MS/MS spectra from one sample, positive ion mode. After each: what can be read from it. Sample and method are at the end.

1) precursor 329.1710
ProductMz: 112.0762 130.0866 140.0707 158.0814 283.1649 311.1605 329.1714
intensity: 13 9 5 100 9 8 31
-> C15H25N2O6+; most likely C15H24N2O6 as [M+H]+. No structure assigned. Class: Carboxylic acids and derivatives. Retention time: 90 s.
Fragment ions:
329.1714 = C15H25N2O6+ (precursor)
311.1605 = C15H23N2O5+ (loss of H2O)
158.0814 = C7H12NO3+ (loss of C8H13NO3)
140.0707 = C7H10NO2+ (loss of C8H15NO4)
130.0866 = C6H12NO2+ (loss of C9H13NO4)
112.0762 = C6H10NO+

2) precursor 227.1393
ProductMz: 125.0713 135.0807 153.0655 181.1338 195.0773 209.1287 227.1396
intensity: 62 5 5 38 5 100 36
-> C11H19N2O3+; most likely C11H18N2O3 as [M+H]+. No structure assigned. Retention time: 150 s.
Fragment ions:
227.1396 = C11H19N2O3+ (precursor)
209.1287 = C11H17N2O2+ (loss of H2O)
181.1338 = C10H17N2O+ (loss of CH2O2)
135.0807 = C9H11O+ (loss of C2H8N2O2)
125.0713 = C6H9N2O+ (loss of C5H10O2)

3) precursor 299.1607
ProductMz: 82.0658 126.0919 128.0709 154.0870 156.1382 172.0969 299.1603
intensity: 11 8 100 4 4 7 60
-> The ion is C14H23N2O5+. Class: Carboxylic acids and derivatives. Retention time: 150 s.
Fragment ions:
299.1603 = C14H23N2O5+ (precursor)
172.0969 = C8H14NO3+ (loss of C6H9NO2)
156.1382 = C9H18NO+ (loss of C5H5NO4)
154.0870 = C8H12NO2+ (loss of C6H11NO3)
128.0709 = C6H10NO2+ (loss of C8H13NO3)
126.0919 = C7H12NO+ (loss of C7H11NO4)
82.0658 = C5H8N+

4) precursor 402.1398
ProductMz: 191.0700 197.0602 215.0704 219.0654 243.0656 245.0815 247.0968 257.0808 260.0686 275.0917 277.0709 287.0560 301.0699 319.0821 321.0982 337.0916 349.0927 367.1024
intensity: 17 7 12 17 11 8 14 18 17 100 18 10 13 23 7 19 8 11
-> C17H24NO10+; most likely C17H20O10 as [M+NH4]+. No structure assigned. Retention time: 154 s.
Fragment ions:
367.1024 = C17H19O9+ (loss of H2O + NH3)
349.0927 = C17H17O8+ (loss of 2 H2O + NH3)
321.0982 = C16H17O7+ (loss of CH7NO3)
319.0821 = C16H15O7+ (loss of CH9NO3)
287.0560 = C15H11O6+ (loss of C2H13NO4)
277.0709 = C14H13O6+ (loss of C3H11NO4)
275.0917 = C15H15O5+ (loss of C2H9NO5)
260.0686 = C14H12O5+•
247.0968 = C14H15O4+ (loss of C3H9NO6)
245.0815 = C14H13O4+ (loss of C3H11NO6)
243.0656 = C14H11O4+ (loss of C3H13NO6)
219.0654 = C12H11O4+ (loss of C5H13NO6)
215.0704 = C13H11O3+ (loss of C4H13NO7)
197.0602 = C13H9O2+

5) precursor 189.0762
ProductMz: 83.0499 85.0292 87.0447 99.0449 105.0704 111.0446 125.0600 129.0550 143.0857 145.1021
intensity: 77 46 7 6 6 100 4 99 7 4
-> The ion is C8H13O5+. Retention time: 159 s.
Fragment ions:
129.0550 = C6H9O3+ (loss of C2H4O2)
125.0600 = C7H9O2+ (loss of CH2O2 + H2O)
111.0446 = C6H7O2+ (loss of C2H6O3)
99.0449 = C5H7O2+ (loss of C3H6O3)
87.0447 = C4H7O2+ (loss of C4H6O3)
85.0292 = C4H5O2+ (loss of C4H8O3)
83.0499 = C5H7O+ (loss of C3H6O4)

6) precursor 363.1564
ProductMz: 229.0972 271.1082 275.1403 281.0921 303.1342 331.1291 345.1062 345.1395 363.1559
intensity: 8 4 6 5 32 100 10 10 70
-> C18H23N2O6+; most likely C18H22N2O6 as [M+H]+. No structure assigned. Retention time: 161 s.
Fragment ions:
363.1559 = C18H23N2O6+ (precursor)
331.1291 = C17H19N2O5+ (loss of CH4O)
303.1342 = C16H19N2O4+ (loss of C2H4O2)
281.0921 = C16H13N2O3+ (loss of C2H10O3)
275.1403 = C15H19N2O3+ (loss of C3H4O3)
271.1082 = C15H15N2O3+ (loss of C3H8O3)
229.0972 = C13H13N2O2+ (loss of C5H10O4)

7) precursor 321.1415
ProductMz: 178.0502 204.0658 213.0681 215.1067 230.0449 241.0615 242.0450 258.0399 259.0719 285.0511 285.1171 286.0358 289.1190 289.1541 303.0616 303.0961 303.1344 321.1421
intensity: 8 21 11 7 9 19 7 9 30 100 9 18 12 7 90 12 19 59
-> Unknown. Retention time: 181 s.

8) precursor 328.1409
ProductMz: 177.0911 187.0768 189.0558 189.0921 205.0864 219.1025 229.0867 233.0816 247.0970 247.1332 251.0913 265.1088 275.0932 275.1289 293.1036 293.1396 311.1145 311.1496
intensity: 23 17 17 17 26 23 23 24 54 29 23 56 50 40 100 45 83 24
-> C15H22NO7+; most likely C15H18O7 as [M+NH4]+. No structure assigned. Retention time: 187 s.
Fragment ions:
311.1145 = C15H19O7+ (loss of NH3)
293.1036 = C15H17O6+ (loss of H2O + NH3)
275.0932 = C15H15O5+ (loss of 2 H2O + NH3)
265.1088 = C14H17O5+ (loss of CH5NO2)
247.0970 = C14H15O4+ (loss of CH7NO3)
233.0816 = C13H13O4+ (loss of C2H9NO3)
229.0867 = C14H13O3+ (loss of CH9NO4)
219.1025 = C13H15O3+ (loss of C2H7NO4)
205.0864 = C12H13O3+ (loss of C3H9NO4)
189.0921 = C12H13O2+ (loss of C3H9NO5)
187.0768 = C12H11O2+ (loss of C3H11NO5)
177.0911 = C11H13O2+ (loss of C4H9NO5)

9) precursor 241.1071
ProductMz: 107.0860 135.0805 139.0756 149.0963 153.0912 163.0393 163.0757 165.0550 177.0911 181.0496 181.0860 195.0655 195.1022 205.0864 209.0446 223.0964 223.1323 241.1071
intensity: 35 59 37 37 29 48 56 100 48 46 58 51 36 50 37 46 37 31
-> C12H17O5+; most likely C12H16O5 as [M+H]+. No structure assigned. Retention time: 190 s.
Fragment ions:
241.1071 = C12H17O5+ (precursor)
205.0864 = C12H13O3+ (loss of 2 H2O)
195.1022 = C11H15O3+ (loss of CH2O2)
195.0655 = C10H11O4+ (loss of C2H6O)
181.0860 = C10H13O3+ (loss of C2H4O2)
181.0496 = C9H9O4+ (loss of C3H8O)
177.0911 = C11H13O2+ (loss of CH2O2 + H2O)
165.0550 = C9H9O3+ (loss of C3H8O2)
163.0757 = C10H11O2+ (loss of C2H6O3)
163.0393 = C9H7O3+ (loss of C3H10O2)
153.0912 = C9H13O2+ (loss of C3H4O3)
149.0963 = C10H13O+ (loss of C2H4O4)
139.0756 = C8H11O2+ (loss of C4H6O3)
135.0805 = C9H11O+ (loss of C3H6O4)
107.0860 = C8H11+ (loss of C4H6O5)
Possible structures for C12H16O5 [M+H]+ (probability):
CMPF, CCCc1oc(CCC(=O)O)c(C(=O)O)c1C 13%
3-methyl-5-carboxypropyl-2-furanpropanoic acid, Cc1cc(CCCC(=O)O)oc1CCC(=O)O 4%
CC12CC3CCCC4CC(=O)OC(O1)C43OO2 4%
2-carboxyethyl-5-furanpentanoic acid, O=C(O)CCCCc1ccc(CCC(=O)O)o1 4%
not listed 75%

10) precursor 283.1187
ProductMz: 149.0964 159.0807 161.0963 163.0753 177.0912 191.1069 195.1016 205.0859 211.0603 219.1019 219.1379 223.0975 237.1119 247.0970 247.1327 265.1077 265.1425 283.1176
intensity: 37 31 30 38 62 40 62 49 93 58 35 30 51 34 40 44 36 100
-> The ion is C14H19O6+. Retention time: 196 s.
Fragment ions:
283.1176 = C14H19O6+ (precursor)
265.1077 = C14H17O5+ (loss of H2O)
247.0970 = C14H15O4+ (loss of 2 H2O)
223.0975 = C12H15O4+ (loss of C2H4O2)
219.1019 = C13H15O3+ (loss of CH2O2 + H2O)
211.0603 = C10H11O5+ (loss of C4H8O)
195.1016 = C11H15O3+ (loss of C3H4O3)
191.1069 = C12H15O2+ (loss of C2H4O4)
177.0912 = C11H13O2+ (loss of C3H6O4)
163.0753 = C10H11O2+ (loss of C4H8O4)
161.0963 = C11H13O+ (loss of C3H6O5)
159.0807 = C11H11O+ (loss of C3H8O5)
149.0964 = C10H13O+ (loss of C4H6O5)
Possible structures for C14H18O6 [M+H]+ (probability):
CC1CCC2C(=O)C(=O)OC3OC4(C)CCC1C32OO4 10%
not listed 90%

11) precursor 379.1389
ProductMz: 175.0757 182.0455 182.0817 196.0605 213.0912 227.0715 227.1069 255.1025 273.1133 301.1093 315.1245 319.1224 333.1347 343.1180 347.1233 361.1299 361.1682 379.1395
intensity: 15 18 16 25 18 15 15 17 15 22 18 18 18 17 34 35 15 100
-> The ion is C19H23O8+. Retention time: 201 s.
Fragment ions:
379.1395 = C19H23O8+ (precursor)
361.1299 = C19H21O7+ (loss of H2O)
343.1180 = C19H19O6+ (loss of 2 H2O)
333.1347 = C18H21O6+ (loss of CH2O2)
315.1245 = C18H19O5+ (loss of CH2O2 + H2O)
301.1093 = C17H17O5+ (loss of C2H6O3)
273.1133 = C16H17O4+ (loss of C3H6O4)
255.1025 = C16H15O3+ (loss of C3H8O5)
227.1069 = C15H15O2+ (loss of C4H8O6)
227.0715 = C14H11O3+ (loss of C5H12O5)
213.0912 = C14H13O2+ (loss of C5H10O6)
175.0757 = C11H11O2+

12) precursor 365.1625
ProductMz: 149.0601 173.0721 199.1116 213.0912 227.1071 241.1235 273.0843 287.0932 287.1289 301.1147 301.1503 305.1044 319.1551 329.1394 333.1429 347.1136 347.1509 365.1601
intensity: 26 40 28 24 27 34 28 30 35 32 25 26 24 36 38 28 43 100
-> Not annotated. Retention time: 214 s.

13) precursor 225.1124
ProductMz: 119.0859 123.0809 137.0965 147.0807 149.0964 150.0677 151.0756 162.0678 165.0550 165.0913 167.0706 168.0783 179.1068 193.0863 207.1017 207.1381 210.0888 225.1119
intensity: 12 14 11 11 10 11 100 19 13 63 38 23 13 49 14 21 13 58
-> The ion is C12H17O4+. Retention time: 224 s.
Fragment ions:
225.1119 = C12H17O4+ (precursor)
210.0888 = C11H14O4+•
207.1017 = C12H15O3+ (loss of H2O)
193.0863 = C11H13O3+ (loss of CH4O)
179.1068 = C11H15O2+ (loss of CH2O2)
168.0783 = C9H12O3+•
167.0706 = C9H11O3+ (loss of C3H6O)
165.0913 = C10H13O2+ (loss of C2H4O2)
165.0550 = C9H9O3+ (loss of C3H8O)
162.0678 = C10H10O2+•
151.0756 = C9H11O2+ (loss of C3H6O2)
150.0677 = C9H10O2+•
149.0964 = C10H13O+ (loss of C2H4O3)
147.0807 = C10H11O+ (loss of C2H6O3)
137.0965 = C9H13O+ (loss of C3H4O3)
123.0809 = C8H11O+ (loss of C4H6O3)
119.0859 = C9H11+ (loss of C3H6O4)

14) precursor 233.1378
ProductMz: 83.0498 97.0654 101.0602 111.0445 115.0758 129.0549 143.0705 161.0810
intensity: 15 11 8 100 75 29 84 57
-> C11H21O5+; most likely C11H20O5 as [M+H]+. No structure assigned. Retention time: 230 s.
Fragment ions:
161.0810 = C7H13O4+ (loss of C4H8O)
143.0705 = C7H11O3+ (loss of C4H10O2)
129.0549 = C6H9O3+ (loss of C5H12O2)
115.0758 = C6H11O2+ (loss of C5H10O3)
111.0445 = C6H7O2+ (loss of C5H14O3)
101.0602 = C5H9O2+ (loss of C6H12O3)
97.0654 = C6H9O+ (loss of C5H12O4)
83.0498 = C5H7O+ (loss of C6H14O4)
Possible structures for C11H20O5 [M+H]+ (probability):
6-O-(4-hydroxybutyl) 1-O-methyl hexanedioate, COC(=O)CCCCC(=O)OCCCCO 26%
7-(4-hydroxybutoxy)-7-oxoheptanoic acid, O=C(O)CCCCCC(=O)OCCCCO 16%
neopentyl glycol adipate, CC(C)(CO)COC(=O)CCCCC(=O)O 3%
not listed 55%

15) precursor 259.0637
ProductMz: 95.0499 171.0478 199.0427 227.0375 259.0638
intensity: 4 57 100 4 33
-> C11H15O5S+; most likely C11H14O5S as [M+H]+. No structure assigned. Retention time: 235 s.
Fragment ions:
259.0638 = C11H15O5S+ (precursor)
227.0375 = C10H11O4S+ (loss of CH4O)
199.0427 = C9H11O3S+ (loss of C2H4O2)
171.0478 = C8H11O2S+ (loss of C3H4O3)
95.0499 = C6H7O+ (loss of C5H8O4S)

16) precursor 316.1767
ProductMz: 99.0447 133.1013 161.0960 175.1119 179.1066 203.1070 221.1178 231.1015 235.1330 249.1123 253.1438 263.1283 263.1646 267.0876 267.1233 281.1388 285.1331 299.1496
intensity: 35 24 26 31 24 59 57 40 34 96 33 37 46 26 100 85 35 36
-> C15H26NO6+; most likely C15H22O6 as [M+NH4]+. No structure assigned. Retention time: 241 s.
Fragment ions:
299.1496 = C15H23O6+ (loss of NH3)
281.1388 = C15H21O5+ (loss of H2O + NH3)
267.1233 = C14H19O5+ (loss of CH7NO)
263.1283 = C15H19O4+ (loss of 2 H2O + NH3)
253.1438 = C14H21O4+ (loss of CH5NO2)
249.1123 = C14H17O4+ (loss of CH9NO2)
235.1330 = C14H19O3+ (loss of CH7NO3)
221.1178 = C13H17O3+ (loss of C2H9NO3)
203.1070 = C13H15O2+ (loss of C2H11NO4)
179.1066 = C11H15O2+ (loss of C4H11NO4)
175.1119 = C12H15O+ (loss of C3H11NO5)
161.0960 = C11H13O+ (loss of C4H13NO5)
133.1013 = C10H13+ (loss of C5H13NO6)
99.0447 = C5H7O2+

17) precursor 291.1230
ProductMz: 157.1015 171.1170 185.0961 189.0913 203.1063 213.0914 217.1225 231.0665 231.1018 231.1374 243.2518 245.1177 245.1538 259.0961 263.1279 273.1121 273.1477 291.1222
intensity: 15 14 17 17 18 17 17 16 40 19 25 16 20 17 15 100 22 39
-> The ion is C16H19O5+. Retention time: 259 s.
Fragment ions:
291.1222 = C16H19O5+ (precursor)
273.1121 = C16H17O4+ (loss of H2O)
263.1279 = C15H19O4+ (loss of CO)
245.1177 = C15H17O3+ (loss of CH2O2)
231.1018 = C14H15O3+ (loss of C2H4O2)
231.0665 = C13H11O4+ (loss of C3H8O)
217.1225 = C14H17O2+ (loss of C2H2O3)
213.0914 = C14H13O2+ (loss of C2H6O3)
189.0913 = C12H13O2+ (loss of C4H6O3)
185.0961 = C13H13O+ (loss of C3H6O4)
171.1170 = C13H15+ (loss of C3H4O5)
157.1015 = C12H13+ (loss of C4H6O5)

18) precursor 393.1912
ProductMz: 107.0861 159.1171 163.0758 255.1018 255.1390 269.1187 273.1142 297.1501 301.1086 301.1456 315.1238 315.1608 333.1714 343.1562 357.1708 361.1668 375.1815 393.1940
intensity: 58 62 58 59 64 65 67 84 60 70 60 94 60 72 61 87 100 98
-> C21H29O7+; most likely C21H28O7 as [M+H]+. No structure assigned. Retention time: 264 s.
Fragment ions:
393.1940 = C21H29O7+ (precursor)
375.1815 = C21H27O6+ (loss of H2O)
361.1668 = C20H25O6+ (loss of CH4O)
357.1708 = C21H25O5+ (loss of 2 H2O)
343.1562 = C20H23O5+ (loss of CH6O2)
333.1714 = C19H25O5+ (loss of C2H4O2)
315.1608 = C19H23O4+ (loss of C2H6O3)
315.1238 = C18H19O5+ (loss of C3H10O2)
301.1456 = C18H21O4+ (loss of C3H8O3)
297.1501 = C19H21O3+ (loss of C2H8O4)
273.1142 = C16H17O4+ (loss of C5H12O3)
255.1390 = C17H19O2+ (loss of C4H10O5)
163.0758 = C10H11O2+
159.1171 = C12H15+
107.0861 = C8H11+

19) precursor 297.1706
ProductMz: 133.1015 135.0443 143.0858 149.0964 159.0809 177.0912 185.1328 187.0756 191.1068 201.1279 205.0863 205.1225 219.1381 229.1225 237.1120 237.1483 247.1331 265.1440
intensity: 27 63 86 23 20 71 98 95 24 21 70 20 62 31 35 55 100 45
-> The ion is C16H25O5+. Retention time: 271 s.
Fragment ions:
265.1440 = C15H21O4+ (loss of CH4O)
247.1331 = C15H19O3+ (loss of CH6O2)
229.1225 = C15H17O2+ (loss of CH8O3)
219.1381 = C14H19O2+ (loss of C2H6O3)
205.1225 = C13H17O2+ (loss of C3H8O3)
201.1279 = C14H17O+ (loss of C2H8O4)
191.1068 = C12H15O2+ (loss of C4H10O3)
185.1328 = C14H17+ (loss of C2H8O5)
177.0912 = C11H13O2+ (loss of C5H12O3)
159.0809 = C11H11O+ (loss of C5H14O4)
149.0964 = C10H13O+ (loss of C6H12O4)
143.0858 = C11H11+ (loss of C5H14O5)
135.0443 = C8H7O2+ (loss of C8H18O3)
133.1015 = C10H13+ (loss of C6H12O5)

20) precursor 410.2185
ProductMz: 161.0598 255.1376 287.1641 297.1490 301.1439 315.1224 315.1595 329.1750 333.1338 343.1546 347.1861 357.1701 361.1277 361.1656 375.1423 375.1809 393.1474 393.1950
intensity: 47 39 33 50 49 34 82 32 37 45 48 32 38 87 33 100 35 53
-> C21H32NO7+; most likely C21H28O7 as [M+NH4]+. No structure assigned. Retention time: 272 s.
Fragment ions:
375.1809 = C21H27O6+ (loss of H2O + NH3)
361.1656 = C20H25O6+ (loss of CH7NO)
357.1701 = C21H25O5+ (loss of 2 H2O + NH3)
347.1861 = C20H27O5+ (loss of CH5NO2)
343.1546 = C20H23O5+ (loss of CH9NO2)
333.1338 = C18H21O6+ (loss of C3H11NO)
329.1750 = C20H25O4+ (loss of CH7NO3)
315.1595 = C19H23O4+ (loss of C2H9NO3)
301.1439 = C18H21O4+ (loss of C3H11NO3)
297.1490 = C19H21O3+ (loss of C2H11NO4)
161.0598 = C10H9O2+

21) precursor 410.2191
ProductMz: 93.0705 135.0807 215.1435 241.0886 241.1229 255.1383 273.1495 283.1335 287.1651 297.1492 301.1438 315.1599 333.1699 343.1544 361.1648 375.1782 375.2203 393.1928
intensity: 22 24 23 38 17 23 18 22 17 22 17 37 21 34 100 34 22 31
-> C21H32NO7+; most likely C21H28O7 as [M+NH4]+. No structure assigned. Retention time: 294 s.
Fragment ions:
393.1928 = C21H29O7+ (loss of NH3)
361.1648 = C20H25O6+ (loss of CH7NO)
343.1544 = C20H23O5+ (loss of CH9NO2)
333.1699 = C19H25O5+ (loss of C2H7NO2)
315.1599 = C19H23O4+ (loss of C2H9NO3)
301.1438 = C18H21O4+ (loss of C3H11NO3)
297.1492 = C19H21O3+ (loss of C2H11NO4)
287.1651 = C18H23O3+ (loss of C3H9NO4)
283.1335 = C18H19O3+ (loss of C3H13NO4)
273.1495 = C17H21O3+ (loss of C4H11NO4)
215.1435 = C15H19O+ (loss of C6H13NO6)
135.0807 = C9H11O+
93.0705 = C7H9+

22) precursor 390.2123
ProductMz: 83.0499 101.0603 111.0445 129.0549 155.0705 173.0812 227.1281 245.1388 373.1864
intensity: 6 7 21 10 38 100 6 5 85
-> C18H32NO8+; most likely C18H28O8 as [M+NH4]+. No structure assigned. Class: Carboxylic acids and derivatives. Retention time: 295 s.
Fragment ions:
373.1864 = C18H29O8+ (loss of NH3)
245.1388 = C12H21O5+ (loss of C6H11NO3)
227.1281 = C12H19O4+ (loss of C6H13NO4)
173.0812 = C8H13O4+
155.0705 = C8H11O3+
129.0549 = C6H9O3+
111.0445 = C6H7O2+
101.0603 = C5H9O2+
83.0499 = C5H7O+
Possible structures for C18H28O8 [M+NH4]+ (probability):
O=C1CCCCC(=O)OCCOC(=O)CCCCC(=O)OCCCCO1 (in silico) 11%
not listed 89%

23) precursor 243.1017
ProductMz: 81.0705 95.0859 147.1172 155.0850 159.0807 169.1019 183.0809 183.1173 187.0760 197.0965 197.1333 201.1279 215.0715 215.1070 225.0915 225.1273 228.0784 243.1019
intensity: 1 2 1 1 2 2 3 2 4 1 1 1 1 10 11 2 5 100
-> The ion is C15H15O3+. Retention time: 295 s.
Fragment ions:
243.1019 = C15H15O3+ (precursor)
228.0784 = C14H12O3+•
225.0915 = C15H13O2+ (loss of H2O)
215.1070 = C14H15O2+ (loss of CO)
215.0715 = C13H11O3+ (loss of C2H4)
197.0965 = C14H13O+ (loss of CH2O2)
187.0760 = C12H11O2+ (loss of C3H4O)
183.0809 = C13H11O+ (loss of C2H4O2)
169.1019 = C13H13+ (loss of C2H2O3)
159.0807 = C11H11O+ (loss of C4H4O2)
95.0859 = C7H11+ (loss of C8H4O3)
81.0705 = C6H9+ (loss of C9H6O3)

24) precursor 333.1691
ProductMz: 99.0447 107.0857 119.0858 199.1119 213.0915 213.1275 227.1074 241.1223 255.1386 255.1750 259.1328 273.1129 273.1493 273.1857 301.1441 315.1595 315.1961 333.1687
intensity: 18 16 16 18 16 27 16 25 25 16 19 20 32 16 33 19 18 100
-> No confident match or formula. Retention time: 305 s.

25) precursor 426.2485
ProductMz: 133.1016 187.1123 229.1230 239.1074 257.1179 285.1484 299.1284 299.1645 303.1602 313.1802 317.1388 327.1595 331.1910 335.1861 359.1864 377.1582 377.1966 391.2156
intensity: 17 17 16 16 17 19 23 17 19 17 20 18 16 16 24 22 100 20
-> C22H36NO7+; most likely C22H32O7 as [M+NH4]+. No structure assigned. Retention time: 305 s.
Fragment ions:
377.1966 = C21H29O6+ (loss of CH7NO)
359.1864 = C21H27O5+ (loss of CH9NO2)
335.1861 = C19H27O5+ (loss of C3H9NO2)
331.1910 = C20H27O4+ (loss of C2H9NO3)
327.1595 = C20H23O4+ (loss of C2H13NO3)
313.1802 = C20H25O3+ (loss of C2H11NO4)
299.1645 = C19H23O3+ (loss of C3H13NO4)
229.1230 = C15H17O2+ (loss of C7H19NO5)
187.1123 = C13H15O+
133.1016 = C10H13+

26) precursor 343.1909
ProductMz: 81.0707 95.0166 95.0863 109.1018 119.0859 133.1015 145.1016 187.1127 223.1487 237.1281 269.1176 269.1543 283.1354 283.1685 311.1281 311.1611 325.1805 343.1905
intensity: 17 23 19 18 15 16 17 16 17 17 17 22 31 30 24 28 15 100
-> The ion is C21H27O4+. Retention time: 320 s.
Fragment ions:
343.1905 = C21H27O4+ (precursor)
325.1805 = C21H25O3+ (loss of H2O)
283.1354 = C18H19O3+ (loss of C3H8O)
269.1543 = C18H21O2+ (loss of C3H6O2)
269.1176 = C17H17O3+ (loss of C4H10O)
237.1281 = C17H17O+ (loss of C4H10O3)
223.1487 = C17H19+ (loss of C4H8O4)
187.1127 = C13H15O+ (loss of C8H12O3)
145.1016 = C11H13+ (loss of C10H14O4)
133.1015 = C10H13+
119.0859 = C9H11+
109.1018 = C8H13+
95.0863 = C7H11+
81.0707 = C6H9+

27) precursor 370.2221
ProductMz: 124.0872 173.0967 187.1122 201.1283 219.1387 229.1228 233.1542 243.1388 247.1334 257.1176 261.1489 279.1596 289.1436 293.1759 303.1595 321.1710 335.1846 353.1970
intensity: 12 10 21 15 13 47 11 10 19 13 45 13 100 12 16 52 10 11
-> C19H32NO6+; most likely C19H28O6 as [M+NH4]+. No structure assigned. Retention time: 331 s.
Fragment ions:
353.1970 = C19H29O6+ (loss of NH3)
321.1710 = C18H25O5+ (loss of CH7NO)
303.1595 = C18H23O4+ (loss of CH9NO2)
293.1759 = C17H25O4+ (loss of C2H7NO2)
289.1436 = C17H21O4+ (loss of C2H11NO2)
279.1596 = C16H23O4+ (loss of C3H9NO2)
261.1489 = C16H21O3+ (loss of C3H11NO3)
257.1176 = C16H17O3+ (loss of C3H15NO3)
243.1388 = C16H19O2+ (loss of C3H13NO4)
233.1542 = C15H21O2+ (loss of C4H11NO4)
219.1387 = C14H19O2+ (loss of C5H13NO4)
201.1283 = C14H17O+ (loss of C5H15NO5)
187.1122 = C13H15O+ (loss of C6H17NO5)
173.0967 = C12H13O+ (loss of C7H19NO5)

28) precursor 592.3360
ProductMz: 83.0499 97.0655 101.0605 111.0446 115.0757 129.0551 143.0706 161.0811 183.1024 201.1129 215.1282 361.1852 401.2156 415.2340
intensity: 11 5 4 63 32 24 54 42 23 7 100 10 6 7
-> C28H50NO12+; most likely C28H46O12 as [M+NH4]+. No structure assigned. Retention time: 359 s.
Fragment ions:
415.2340 = C21H35O8+ (loss of C7H15NO4)
215.1282 = C11H19O4+
201.1129 = C10H17O4+
183.1024 = C10H15O3+
161.0811 = C7H13O4+
143.0706 = C7H11O3+
129.0551 = C6H9O3+
115.0757 = C6H11O2+
111.0446 = C6H7O2+
101.0605 = C5H9O2+
97.0655 = C6H9O+
83.0499 = C5H7O+

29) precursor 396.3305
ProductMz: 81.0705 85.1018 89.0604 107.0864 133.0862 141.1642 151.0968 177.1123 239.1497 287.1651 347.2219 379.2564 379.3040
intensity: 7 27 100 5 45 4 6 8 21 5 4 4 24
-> C20H46NO6+; most likely C20H42O6 as [M+NH4]+. No structure assigned. Class: Organooxygen compounds. Retention time: 367 s.
Fragment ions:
239.1497 = C10H23O6+ (loss of C10H23N)
177.1123 = C8H17O4+
151.0968 = C6H15O4+
141.1642 = C10H21+
133.0862 = C6H13O3+
107.0864 = C8H11+
89.0604 = C4H9O2+
85.1018 = C6H13+
81.0705 = C6H9+
Possible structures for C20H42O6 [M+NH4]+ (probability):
2-[2-[2-[2-(2-decoxyethoxy)ethoxy]ethoxy]ethoxy]ethanol, CCCCCCCCCCOCCOCCOCCOCCOCCO 52%
CCCCC(C)CCCCOCCOCCOCCOCCOCCO 6%
CCCCCCC(C)CCOCCOCCOCCOCCOCCO 5%
CC(C)CCCCCCCOCCOCCOCCOCCOCCO 4%
CCCCCC(C)CCCOCCOCCOCCOCCOCCO 4%
not listed 29%

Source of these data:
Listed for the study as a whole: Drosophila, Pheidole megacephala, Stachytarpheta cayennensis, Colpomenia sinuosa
Instrument: Q Exactive
Preparation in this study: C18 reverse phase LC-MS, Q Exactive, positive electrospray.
Sample metadata: latitude and longitude as deposited: 21.63 N, 158.04 W; extract: methanol (100%); material: seawater dissolved organic matter; method: C18 reverse phase, positive mode, Q Exactive
Title: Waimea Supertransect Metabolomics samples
